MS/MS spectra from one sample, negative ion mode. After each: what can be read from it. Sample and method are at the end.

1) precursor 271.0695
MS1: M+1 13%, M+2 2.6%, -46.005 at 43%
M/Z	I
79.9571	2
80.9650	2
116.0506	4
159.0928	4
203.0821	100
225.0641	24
Composition C12H12N2NaO4-; not identified further. Class: Indoles and derivatives. This ion alone may not settle the call. Confidence 0.96. Observed at 3.1 min. Energy setting: 30.
Peak formulas, by exact mass: m/z 203.0821 C11H11N2O2- loss of CHNaO2 | m/z 225.0641 C11H10N2NaO2- loss of CH2O2

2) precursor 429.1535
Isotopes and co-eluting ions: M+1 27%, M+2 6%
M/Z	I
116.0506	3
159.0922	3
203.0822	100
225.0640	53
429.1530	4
Composition C22H22N4NaO4-; not identified further. This ion alone may not settle the call. Confidence 0.97. Observed at 3.1 min. Energy setting: 30.
Peak formulas, by exact mass: m/z 203.0822 C11H11N2O2- | m/z 225.0640 C11H10N2NaO2- | m/z 429.1530 C22H22N4NaO4- precursor

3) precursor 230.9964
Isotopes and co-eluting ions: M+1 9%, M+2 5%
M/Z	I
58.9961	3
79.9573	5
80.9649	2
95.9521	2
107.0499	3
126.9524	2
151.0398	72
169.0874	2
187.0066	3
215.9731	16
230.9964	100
Ion C8H7O6S-, likely [M-H]- of C8H8O6S; structure open. Confidence 0.96. Observed at 3.1 min. Energy setting: 30.
Peak formulas, by exact mass: m/z 58.9961 C2H3S- loss of C6H4O6 | m/z 107.0499 C7H7O- loss of CO5S | m/z 151.0398 C8H7O3- loss of SO3 | m/z 187.0066 C7H7O4S- loss of CO2 | m/z 215.9731 C7H4O6S-• | m/z 230.9964 C8H7O6S- precursor
Candidates for C8H8O6S [M-H]-, with the chance of each: 2-[4-(sulfooxy)phenyl]acetic acid, O=C(O)Cc1ccc(OS(=O)(=O)O)cc1, p=0.35 | 3-Hydroxyphenylaceitic acid sulfate, O=C(O)Cc1cccc(OS(=O)(=O)O)c1, p=0.04 | none of these, p=0.61

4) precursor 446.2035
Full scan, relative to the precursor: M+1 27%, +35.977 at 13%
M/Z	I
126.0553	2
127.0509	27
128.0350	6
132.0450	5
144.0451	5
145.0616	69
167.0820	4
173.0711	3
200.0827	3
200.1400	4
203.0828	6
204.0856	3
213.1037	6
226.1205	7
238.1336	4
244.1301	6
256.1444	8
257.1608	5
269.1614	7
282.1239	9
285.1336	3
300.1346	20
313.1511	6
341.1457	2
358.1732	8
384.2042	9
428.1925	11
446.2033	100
Composition C21H28N5O6-; not identified further. Class: Carboxylic acids and derivatives. Confidence 0.95. Observed at 3.1 min. Energy setting: 30.
Peak formulas, by exact mass: m/z 127.0509 C5H7N2O2- | m/z 128.0350 C5H6NO3- | m/z 132.0450 C8H6NO- | m/z 144.0451 C9H6NO- | m/z 145.0616 C5H9N2O3- | m/z 167.0820 C8H11N2O2- | m/z 200.1400 C9H18N3O2- | m/z 203.0828 C11H11N2O2- | m/z 213.1037 C13H13N2O- | m/z 226.1205 C12H18O4-• | m/z 238.1336 C15H16N3- | m/z 244.1301 C10H18N3O4- | m/z 256.1444 C15H18N3O- loss of C6H10N2O5 | m/z 257.1608 C11H21N4O3- loss of C10H7NO3 | m/z 269.1614 C12H21N4O3- loss of C9H7NO3 | m/z 282.1239 C16H16N3O2- loss of C5H12N2O4 | m/z 285.1336 C14H21O6- loss of C7H7N5 | m/z 300.1346 C16H18N3O3- loss of C5H10N2O3 | m/z 313.1511 C13H21N4O5- loss of C8H7NO | m/z 358.1732 C14H24N5O6- loss of C7H4 | m/z 384.2042 C20H26N5O3- loss of CH2O3 | m/z 428.1925 C21H26N5O5- loss of H2O | m/z 446.2033 C21H28N5O6- precursor

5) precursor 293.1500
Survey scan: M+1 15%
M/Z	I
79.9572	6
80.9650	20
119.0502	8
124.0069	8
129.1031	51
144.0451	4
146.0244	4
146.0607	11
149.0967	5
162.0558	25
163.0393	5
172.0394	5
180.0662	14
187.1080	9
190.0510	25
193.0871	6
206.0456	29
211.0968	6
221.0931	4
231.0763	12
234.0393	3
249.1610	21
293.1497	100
Ion C15H21N2O4-, likely [M-H]- of C15H22N2O4; structure open. Class: Carboxylic acids and derivatives. Confidence 0.99. Observed at 3.1 min. Energy setting: 30.
Peak formulas, by exact mass: m/z 119.0502 C8H7O- loss of C7H14N2O3 | m/z 129.1031 C6H13N2O- loss of C9H8O3 | m/z 144.0451 C9H6NO- loss of C6H15NO3 | m/z 146.0607 C9H8NO- loss of C6H13NO3 | m/z 149.0967 C10H13O- loss of C5H8N2O3 | m/z 162.0558 C9H8NO2- loss of C6H13NO2 | m/z 163.0393 C9H7O3- loss of C6H14N2O | m/z 180.0662 C9H10NO3- loss of C6H11NO | m/z 187.1080 C8H15N2O3- loss of C7H6O | m/z 190.0510 C10H8NO3- loss of C5H13NO | m/z 193.0871 C11H13O3- loss of C4H8N2O | m/z 206.0456 C10H8NO4- loss of C5H13N | m/z 211.0968 C11H15O4- loss of C4H6N2 | m/z 221.0931 C11H13N2O3- loss of C4H8O | m/z 231.0763 C12H11N2O3- loss of C3H10O | m/z 249.1610 C14H21N2O2- loss of CO2 | m/z 293.1497 C15H21N2O4- precursor
Candidates for C15H22N2O4 [M-H]-, with the chance of each: 2-(6-aminohexanoylamino)-3-(4-hydroxyphenyl)propanoic acid, NCCCCCC(=O)NC(Cc1ccc(O)cc1)C(=O)O, p=0.07 | H-Leu-Tyr-OH, CC(C)CC(N)C(=O)NC(Cc1ccc(O)cc1)C(=O)O, p=0.06 | none of these, p=0.87

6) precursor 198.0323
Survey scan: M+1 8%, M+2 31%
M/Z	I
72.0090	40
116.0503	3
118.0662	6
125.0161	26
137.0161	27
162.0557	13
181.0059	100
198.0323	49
Composition C9H9ClNO2-; not identified further. Class: Carboxylic acids and derivatives. Confidence 1.00. Observed at 3.1 min. Energy setting: 30.
Peak formulas, by exact mass: m/z 72.0090 C2H2NO2- loss of C7H7Cl | m/z 118.0662 C8H8N- loss of CHClO2 | m/z 125.0161 C7H6Cl- loss of C2H3NO2 | m/z 137.0161 C8H6Cl- loss of CH3NO2 | m/z 162.0557 C9H8NO2- loss of HCl | m/z 181.0059 C9H6ClO2- loss of NH3 | m/z 198.0323 C9H9ClNO2- precursor

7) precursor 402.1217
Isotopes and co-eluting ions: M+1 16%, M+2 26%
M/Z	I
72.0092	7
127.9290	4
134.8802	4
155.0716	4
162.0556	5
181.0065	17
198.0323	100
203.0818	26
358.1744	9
Composition C20H21ClN3O4-; not identified further. Confidence 0.97. Observed at 3.1 min. Energy setting: 30.
Peak formulas, by exact mass: m/z 72.0092 C2H2NO2- | m/z 162.0556 C9H8NO2- | m/z 181.0065 C9H6ClO2- | m/z 198.0323 C9H9ClNO2- | m/z 203.0818 C11H11N2O2- loss of C9H10ClNO2

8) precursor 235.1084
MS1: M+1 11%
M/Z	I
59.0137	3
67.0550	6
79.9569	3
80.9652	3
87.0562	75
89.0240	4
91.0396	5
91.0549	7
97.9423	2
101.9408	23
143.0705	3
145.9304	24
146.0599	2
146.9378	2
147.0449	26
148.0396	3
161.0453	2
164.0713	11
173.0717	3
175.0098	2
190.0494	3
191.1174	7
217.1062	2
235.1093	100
Composition C12H15N2O3-; not identified further. Class: Carboxylic acids and derivatives. Confidence 1.00. Observed at 3.1 min. Energy setting: 30.
Peak formulas, by exact mass: m/z 59.0137 C2H3O2- loss of C10H12N2O | m/z 67.0550 C5H7- loss of C7H8N2O3 | m/z 87.0562 C3H7N2O- loss of C9H8O2 | m/z 89.0240 C3H5O3- loss of C9H10N2 | m/z 91.0396 C3H7O3- loss of C9H8N2 | m/z 91.0549 C7H7- loss of C5H8N2O3 | m/z 143.0705 C7H11O3- loss of C5H4N2 | m/z 147.0449 C9H7O2- loss of C3H8N2O | m/z 148.0396 C8H6NO2- loss of C4H9NO | m/z 164.0713 C9H10NO2- loss of C3H5NO | m/z 173.0717 C10H9N2O- loss of C2H6O2 | m/z 235.1093 C12H15N2O3- precursor

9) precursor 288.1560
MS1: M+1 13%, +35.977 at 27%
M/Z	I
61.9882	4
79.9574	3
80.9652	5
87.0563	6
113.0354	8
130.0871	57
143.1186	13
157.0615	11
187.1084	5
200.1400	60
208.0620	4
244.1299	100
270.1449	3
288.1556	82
Composition C12H22N3O5-; not identified further. Confidence 1.00. Observed at 3.1 min. Energy setting: 30.
Peak formulas, by exact mass: m/z 87.0563 C3H7N2O- | m/z 113.0354 C4H5N2O2- loss of C8H17NO3 | m/z 130.0871 C6H12NO2- loss of C6H10N2O3 | m/z 143.1186 C7H15N2O- loss of C5H7NO4 | m/z 157.0615 C6H9N2O3- loss of C6H13NO2 | m/z 187.1084 C8H15N2O3- loss of C4H7NO2 | m/z 200.1400 C9H18N3O2- loss of C3H4O3 | m/z 244.1299 C10H18N3O4- loss of C2H4O | m/z 288.1556 C12H22N3O5- precursor

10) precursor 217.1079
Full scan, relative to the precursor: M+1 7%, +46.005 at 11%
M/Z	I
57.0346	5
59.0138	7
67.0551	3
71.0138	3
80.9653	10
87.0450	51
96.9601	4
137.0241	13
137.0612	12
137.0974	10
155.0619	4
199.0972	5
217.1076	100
Composition C10H17O5-; not identified further. Confidence 0.99. Observed at 3.1 min. Energy setting: 30.
Peak formulas, by exact mass: m/z 57.0346 C3H5O- loss of C7H12O4 | m/z 59.0138 C2H3O2- loss of C8H14O3 | m/z 67.0551 C5H7- loss of C5H10O5 | m/z 71.0138 C3H3O2- loss of C7H14O3 | m/z 87.0450 C4H7O2- loss of C6H10O3 | m/z 137.0241 C7H5O3- loss of C3H12O2 | m/z 137.0612 C8H9O2- loss of C2H8O3 | m/z 137.0974 C9H13O- loss of CH4O4 | m/z 199.0972 C10H15O4- loss of H2O | m/z 217.1076 C10H17O5- precursor

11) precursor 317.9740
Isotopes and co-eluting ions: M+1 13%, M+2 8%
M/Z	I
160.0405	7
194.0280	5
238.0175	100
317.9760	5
Ion C10H8NO7S2-, likely [M-H]- of C10H9NO7S2; structure open. Confidence 0.99. Observed at 3.1 min. Energy setting: 30.
Peak formulas, by exact mass: m/z 160.0405 C9H6NO2- loss of CH2O5S2 | m/z 194.0280 C9H8NO2S- loss of CO5S | m/z 238.0175 C10H8NO4S- loss of SO3 | m/z 317.9760 C10H8NO7S2- precursor

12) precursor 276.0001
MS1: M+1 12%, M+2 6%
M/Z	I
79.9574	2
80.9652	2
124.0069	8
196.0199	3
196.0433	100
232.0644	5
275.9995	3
Ion C9H10NO5S2-, likely [M-H]- of C9H11NO5S2; structure open. Confidence 0.97. Observed at 3.1 min. Energy setting: 30.
Peak formulas, by exact mass: m/z 124.0069 C2H6NO3S- loss of C7H4O2S | m/z 196.0433 C9H10NO2S- loss of SO3 | m/z 275.9995 C9H10NO5S2- precursor
Candidates for C9H11NO5S2 [M-H]-, with the chance of each: 3-(methylthio)acetaminophen sulfate, CSc1cc(NC(C)=O)ccc1OS(=O)(=O)O, p=0.18 | none of these, p=0.82

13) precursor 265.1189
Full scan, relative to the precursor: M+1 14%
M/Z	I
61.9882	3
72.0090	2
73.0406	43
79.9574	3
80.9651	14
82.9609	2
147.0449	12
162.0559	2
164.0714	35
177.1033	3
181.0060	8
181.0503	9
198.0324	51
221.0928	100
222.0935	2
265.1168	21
[M-H]- of C13H18N2O4: H-Thr-Phe-OH, CC(O)C(N)C(=O)NC(Cc1ccccc1)C(=O)O, or an isomer much like it. Class: Carboxylic acids and derivatives. Confidence 0.90. Observed at 3.1 min. Energy setting: 30.
Peak formulas, by exact mass: m/z 73.0406 C2H5N2O- loss of C11H12O3 | m/z 147.0449 C9H7O2- loss of C4H10N2O2 | m/z 164.0714 C9H10NO2- loss of C4H7NO2 | m/z 181.0503 C9H9O4- loss of C4H8N2 | m/z 221.0928 C11H13N2O3- loss of C2H4O | m/z 265.1168 C13H17N2O4- precursor
Candidates for C13H18N2O4 [M-H]-, with the chance of each: H-Thr-Phe-OH, CC(O)C(N)C(=O)NC(Cc1ccccc1)C(=O)O, p=0.90 | none of these, p=0.10

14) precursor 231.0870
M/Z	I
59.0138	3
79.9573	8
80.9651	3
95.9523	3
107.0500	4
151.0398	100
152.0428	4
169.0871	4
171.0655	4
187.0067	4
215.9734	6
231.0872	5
Composition C10H15O6-; not identified further. Confidence 0.96. Observed at 3.1 min. Energy setting: 30.
Peak formulas, by exact mass: m/z 151.0398 C8H7O3- loss of C2H8O3 | m/z 171.0655 C8H11O4- loss of C2H4O2 | m/z 231.0872 C10H15O6- precursor

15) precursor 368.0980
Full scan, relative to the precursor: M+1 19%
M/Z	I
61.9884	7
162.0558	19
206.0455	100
Ion C16H18NO9-, likely [M-H]- of C16H19NO9; structure open. Confidence 0.98. Observed at 3.1 min. Energy setting: 30.
Peak formulas, by exact mass: m/z 162.0558 C9H8NO2- | m/z 206.0455 C10H8NO4- loss of C6H10O5

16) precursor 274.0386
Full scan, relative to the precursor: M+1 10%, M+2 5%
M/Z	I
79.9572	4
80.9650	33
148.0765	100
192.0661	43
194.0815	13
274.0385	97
Composition C10H12NO6S-; not identified further. Class: Carboxylic acids and derivatives. Confidence 1.00. Observed at 3.2 min. Energy setting: 30.
Peak formulas, by exact mass: m/z 80.9650 HO3S- loss of C10H11NO3 | m/z 148.0765 C9H10NO- loss of CH2O5S | m/z 192.0661 C10H10NO3- loss of H2O3S | m/z 194.0815 C10H12NO3- loss of SO3 | m/z 274.0385 C10H12NO6S- precursor

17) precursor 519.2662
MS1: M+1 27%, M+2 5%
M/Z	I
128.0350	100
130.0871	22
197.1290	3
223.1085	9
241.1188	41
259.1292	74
Composition C22H39N4O10-; not identified further. Class: Carboxylic acids and derivatives. Confidence 0.99. Observed at 3.2 min. Energy setting: 30.
Peak formulas, by exact mass: m/z 128.0350 C5H6NO3- | m/z 130.0871 C6H12NO2- | m/z 223.1085 C11H15N2O3- | m/z 241.1188 C11H17N2O4- | m/z 259.1292 C11H19N2O5-

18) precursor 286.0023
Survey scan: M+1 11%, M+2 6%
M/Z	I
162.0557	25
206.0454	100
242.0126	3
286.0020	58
Ion C10H8NO7S-, likely [M-H]- of C10H9NO7S; structure open. Confidence 1.00. Observed at 3.2 min. Energy setting: 30.
Peak formulas, by exact mass: m/z 162.0557 C9H8NO2- loss of CO5S | m/z 206.0454 C10H8NO4- loss of SO3 | m/z 286.0020 C10H8NO7S- precursor

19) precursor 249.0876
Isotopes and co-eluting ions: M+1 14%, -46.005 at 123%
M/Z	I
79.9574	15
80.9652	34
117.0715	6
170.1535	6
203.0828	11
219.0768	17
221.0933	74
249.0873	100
Composition C12H13N2O4-; not identified further. Confidence 0.92. Observed at 3.2 min. Energy setting: 30.
Peak formulas, by exact mass: m/z 117.0715 C9H9- loss of C3H4N2O4 | m/z 203.0828 C11H11N2O2- loss of CH2O2 | m/z 219.0768 C11H11N2O3- loss of CH2O | m/z 221.0933 C11H13N2O3- loss of CO | m/z 249.0873 C12H13N2O4- precursor

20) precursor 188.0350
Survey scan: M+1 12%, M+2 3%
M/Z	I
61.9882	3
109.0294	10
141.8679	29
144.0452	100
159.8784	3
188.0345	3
Ion C10H6NO3-, likely [M-H]- of C10H7NO3; structure open. Confidence 0.96. Observed at 3.2 min. Energy setting: 30.
Peak formulas, by exact mass: m/z 144.0452 C9H6NO- loss of CO2 | m/z 188.0345 C10H6NO3- precursor
Candidates for C10H7NO3 [M-H]-, with the chance of each: Kynurenic acid, O=C(O)c1cc(=O)c2ccccc2[nH]1, p=0.35 | 4-oxo-1H-quinoline-3-carboxylic acid, O=C(O)c1cnc2ccccc2c1O, p=0.04 | none of these, p=0.61

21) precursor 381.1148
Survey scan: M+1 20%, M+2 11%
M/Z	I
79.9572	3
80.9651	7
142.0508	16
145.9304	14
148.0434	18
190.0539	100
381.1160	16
Composition C14H25N2O6S2-; not identified further. Class: Carboxylic acids and derivatives. Confidence 1.00. Observed at 3.2 min. Energy setting: 30.
Peak formulas, by exact mass: m/z 80.9651 HO3S- | m/z 142.0508 C6H8NO3- | m/z 148.0434 C5H10NO2S- | m/z 190.0539 C7H12NO3S- loss of C7H13NO3S | m/z 381.1160 C14H25N2O6S2- precursor

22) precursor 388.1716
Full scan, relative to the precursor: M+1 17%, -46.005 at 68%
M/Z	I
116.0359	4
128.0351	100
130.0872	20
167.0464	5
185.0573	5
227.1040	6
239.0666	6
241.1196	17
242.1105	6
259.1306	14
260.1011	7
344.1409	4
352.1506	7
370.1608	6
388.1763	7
Composition C16H26N3O8-; not identified further. Class: Carboxylic acids and derivatives. Confidence 1.00. Observed at 3.2 min. Energy setting: 30.
Peak formulas, by exact mass: m/z 116.0359 C4H6NO3- | m/z 128.0351 C5H6NO3- | m/z 130.0872 C6H12NO2- | m/z 167.0464 C7H7N2O3- | m/z 185.0573 C7H9N2O4- | m/z 227.1040 C10H15N2O4- loss of C6H11NO4 | m/z 239.0666 C10H11N2O5- loss of C6H15NO3 | m/z 241.1196 C11H17N2O4- loss of C5H9NO4 | m/z 352.1506 C16H22N3O6- loss of 2 H2O | m/z 370.1608 C16H24N3O7- loss of H2O | m/z 388.1763 C16H26N3O8- precursor

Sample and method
Sample origin: Mus musculus
MS platform: Thermo Orbitrap Exploris 120
Run details: extract: 80% methanol-water; time: 8 weeks; strain: C57BL/6J; treatment: sodium fluoride (gavage); dose: 12 mg/kg; material: ileal contents
Title: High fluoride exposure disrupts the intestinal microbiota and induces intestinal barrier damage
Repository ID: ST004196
